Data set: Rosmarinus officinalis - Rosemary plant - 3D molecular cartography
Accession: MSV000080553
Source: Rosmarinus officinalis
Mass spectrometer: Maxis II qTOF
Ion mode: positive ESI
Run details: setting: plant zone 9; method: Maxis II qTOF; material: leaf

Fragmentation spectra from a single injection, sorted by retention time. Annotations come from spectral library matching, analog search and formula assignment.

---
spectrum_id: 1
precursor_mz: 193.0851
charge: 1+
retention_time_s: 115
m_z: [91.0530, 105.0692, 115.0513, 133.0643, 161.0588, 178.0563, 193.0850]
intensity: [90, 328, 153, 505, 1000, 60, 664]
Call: Ion formula C11H13O3+; adduct and structure open. Likely class: Phenols. Confidence 1.00.
Peak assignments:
193.0850 C11H13O3+ (precursor)
161.0588 C10H9O2+
133.0643 C9H9O+
105.0692 C8H9+

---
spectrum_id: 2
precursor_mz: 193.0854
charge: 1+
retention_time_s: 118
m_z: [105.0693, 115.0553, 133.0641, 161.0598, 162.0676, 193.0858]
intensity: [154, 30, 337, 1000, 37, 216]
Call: Ion formula C11H13O3+; adduct and structure open. Likely class: Phenols. Confidence 1.00.
Peak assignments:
193.0858 C11H13O3+ (precursor)
161.0598 C10H9O2+
133.0641 C9H9O+
105.0693 C8H9+

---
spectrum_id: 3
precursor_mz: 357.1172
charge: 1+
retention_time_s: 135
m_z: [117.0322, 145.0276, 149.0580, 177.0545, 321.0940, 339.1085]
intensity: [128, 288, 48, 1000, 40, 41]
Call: Ion C16H21O9+, likely [M+H]+ of C16H20O9; structure open. Likely class: Cinnamic acids and derivatives. Confidence 0.98.
Structure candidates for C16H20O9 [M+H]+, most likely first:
0.20 Feruloyl Hexoside, COc1cc(C=CC(=O)OC2OC(CO)C(O)C(O)C2O)ccc1O
0.08 HY-N2723, COc1cc(C=CC(=O)OCC2OC(O)C(O)C(O)C2O)ccc1O
0.72 none of these
Peak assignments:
339.1085 C16H19O8+
177.0545 C10H9O3+
145.0276 C9H5O2+

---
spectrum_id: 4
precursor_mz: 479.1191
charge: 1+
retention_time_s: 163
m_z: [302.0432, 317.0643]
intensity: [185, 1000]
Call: Ion formula C22H23O12+; adduct and structure open. Likely class: Flavonoids. Confidence 1.00.
Peak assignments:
317.0643 C16H13O7+
302.0432 C15H10O7+•

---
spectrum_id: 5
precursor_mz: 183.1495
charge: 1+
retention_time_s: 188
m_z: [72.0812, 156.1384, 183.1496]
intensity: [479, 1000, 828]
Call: Ion C10H19N2O+, likely [M+H]+ of C10H18N2O; structure open. Confidence 0.99.
Peak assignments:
183.1496 C10H19N2O+ (precursor)
156.1384 C9H18NO+
72.0812 C4H10N+

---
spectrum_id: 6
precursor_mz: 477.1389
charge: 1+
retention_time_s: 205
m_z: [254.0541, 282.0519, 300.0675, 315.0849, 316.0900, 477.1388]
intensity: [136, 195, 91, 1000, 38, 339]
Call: linaroside, COc1ccc(-c2cc(=O)c3c(O)c(OC)c(OC4OC(CO)C(O)C(O)C4O)cc3o2)cc1 or a close isomer (C23H24O11, [M+H]+). Likely class: Flavonoids. Confidence 0.99.
Peak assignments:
477.1388 C23H25O11+ (precursor)
315.0849 C17H15O6+
282.0519 C16H10O5+•

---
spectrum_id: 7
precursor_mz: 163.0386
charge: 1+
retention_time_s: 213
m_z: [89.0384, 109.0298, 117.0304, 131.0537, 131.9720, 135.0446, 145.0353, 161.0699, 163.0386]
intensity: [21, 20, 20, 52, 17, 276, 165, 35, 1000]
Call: Ion formula C9H7O3+; adduct and structure open. Confidence 0.96.
Peak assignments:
163.0386 C9H7O3+ (precursor)
135.0446 C8H7O2+
89.0384 C7H5+

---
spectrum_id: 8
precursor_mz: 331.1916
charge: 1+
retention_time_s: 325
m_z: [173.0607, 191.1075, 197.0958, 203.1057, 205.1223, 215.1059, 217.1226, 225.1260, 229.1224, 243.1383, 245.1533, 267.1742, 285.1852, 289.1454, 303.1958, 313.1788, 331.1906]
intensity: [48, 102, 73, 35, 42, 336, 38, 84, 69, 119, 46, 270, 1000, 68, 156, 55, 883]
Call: Putatively carnosol (C20H26O4, [M+H]+): c1(O)c(C(C)C)cc2c(c1O)C13CCCC(C)(C)C1CC2OC3=O. (Prenol lipids).
Peak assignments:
331.1906 C20H27O4+ (precursor)
313.1788 C20H25O3+
303.1958 C19H27O3+
285.1852 C19H25O2+
267.1742 C19H23O+
245.1533 C16H21O2+
243.1383 C16H19O2+
229.1224 C15H17O2+
225.1260 C16H17O+
217.1226 C14H17O2+
215.1059 C14H15O2+
205.1223 C13H17O2+
203.1057 C13H15O2+
197.0958 C14H13O+

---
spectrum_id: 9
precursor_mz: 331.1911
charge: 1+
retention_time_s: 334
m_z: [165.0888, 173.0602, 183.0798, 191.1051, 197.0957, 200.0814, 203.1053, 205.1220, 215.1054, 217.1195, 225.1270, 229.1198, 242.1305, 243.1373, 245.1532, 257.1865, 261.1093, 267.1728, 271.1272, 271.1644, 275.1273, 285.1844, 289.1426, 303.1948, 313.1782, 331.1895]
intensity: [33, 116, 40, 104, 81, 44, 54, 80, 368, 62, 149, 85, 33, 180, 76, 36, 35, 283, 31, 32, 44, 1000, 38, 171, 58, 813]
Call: C20H26O4, seen as [M+H]+. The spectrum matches carnosol, CC(C)c1cc2c(c(O)c1O)C13CCCC(C)(C)C1CC2OC3=O (MSI level 2). Belongs to Lipids and lipid-like molecules > Prenol lipids.
Peak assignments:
331.1895 C20H27O4+ (precursor)
313.1782 C20H25O3+
303.1948 C19H27O3+
289.1426 C17H21O4+
285.1844 C19H25O2+
275.1273 C16H19O4+
267.1728 C19H23O+
245.1532 C16H21O2+
243.1373 C16H19O2+
225.1270 C16H17O+
215.1054 C14H15O2+
205.1220 C13H17O2+
203.1053 C13H15O2+
197.0957 C14H13O+
191.1051 C12H15O2+
183.0798 C13H11O+
173.0602 C11H9O2+

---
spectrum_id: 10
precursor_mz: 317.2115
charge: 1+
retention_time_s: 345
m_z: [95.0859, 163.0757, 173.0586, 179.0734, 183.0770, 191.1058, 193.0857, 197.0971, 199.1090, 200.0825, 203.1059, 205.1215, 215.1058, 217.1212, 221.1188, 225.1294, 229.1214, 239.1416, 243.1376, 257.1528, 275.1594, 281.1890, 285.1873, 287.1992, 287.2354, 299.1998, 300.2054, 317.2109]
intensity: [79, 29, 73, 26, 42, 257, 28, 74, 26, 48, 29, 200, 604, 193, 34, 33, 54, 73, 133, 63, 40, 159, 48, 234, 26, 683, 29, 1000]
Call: Ion formula C20H29O3+; adduct and structure open. Likely class: Prenol lipids. Confidence 1.00.
Peak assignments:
317.2109 C20H29O3+ (precursor)
299.1998 C20H27O2+
287.1992 C19H27O2+
281.1890 C20H25O+
257.1528 C17H21O2+
243.1376 C16H19O2+
239.1416 C17H19O+
229.1214 C15H17O2+
217.1212 C14H17O2+
215.1058 C14H15O2+
205.1215 C13H17O2+
203.1059 C13H15O2+
193.0857 C11H13O3+
191.1058 C12H15O2+
173.0586 C11H9O2+
163.0757 C10H11O2+
95.0859 C7H11+

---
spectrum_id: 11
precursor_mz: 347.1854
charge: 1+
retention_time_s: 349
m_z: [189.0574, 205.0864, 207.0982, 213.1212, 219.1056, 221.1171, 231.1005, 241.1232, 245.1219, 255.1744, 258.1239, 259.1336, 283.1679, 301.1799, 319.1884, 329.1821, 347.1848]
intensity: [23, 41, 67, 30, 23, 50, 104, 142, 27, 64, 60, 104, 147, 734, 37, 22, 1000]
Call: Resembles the [M+H]+ spectrum of carnosol (CC(C)c1cc2c(c(O)c1O)C13CCCC(C)(C)C1CC2OC3=O, m/z 331.1904); the precursor differs by +O. Likely C20H26O5, observed as [M+H]+. Suggests an extra oxygen (hydroxylated or oxidized form). The formula is firmer than the structure.
Peak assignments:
347.1848 C20H27O5+ (precursor)
319.1884 C19H27O4+
301.1799 C19H25O3+
283.1679 C19H23O2+
259.1336 C16H19O3+
255.1744 C18H23O+
241.1232 C16H17O2+
231.1005 C14H15O3+
221.1171 C13H17O3+
205.0864 C12H13O3+

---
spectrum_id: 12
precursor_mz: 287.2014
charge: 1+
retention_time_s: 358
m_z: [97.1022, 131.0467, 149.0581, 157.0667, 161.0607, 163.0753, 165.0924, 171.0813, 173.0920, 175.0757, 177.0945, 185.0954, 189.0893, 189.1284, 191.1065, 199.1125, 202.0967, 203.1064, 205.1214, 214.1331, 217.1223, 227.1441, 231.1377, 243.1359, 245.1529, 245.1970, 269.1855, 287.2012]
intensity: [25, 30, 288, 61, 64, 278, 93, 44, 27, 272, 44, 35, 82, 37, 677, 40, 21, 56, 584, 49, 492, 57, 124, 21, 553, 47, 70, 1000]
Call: Ion formula C19H27O2+; adduct and structure open. Likely class: Prenol lipids. Possibly formed in the source. Confidence 0.99.
Peak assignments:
287.2012 C19H27O2+ (precursor)
245.1529 C16H21O2+
231.1377 C15H19O2+
217.1223 C14H17O2+
205.1214 C13H17O2+
203.1064 C13H15O2+
191.1065 C12H15O2+
185.0954 C13H13O+
175.0757 C11H11O2+
163.0753 C10H11O2+
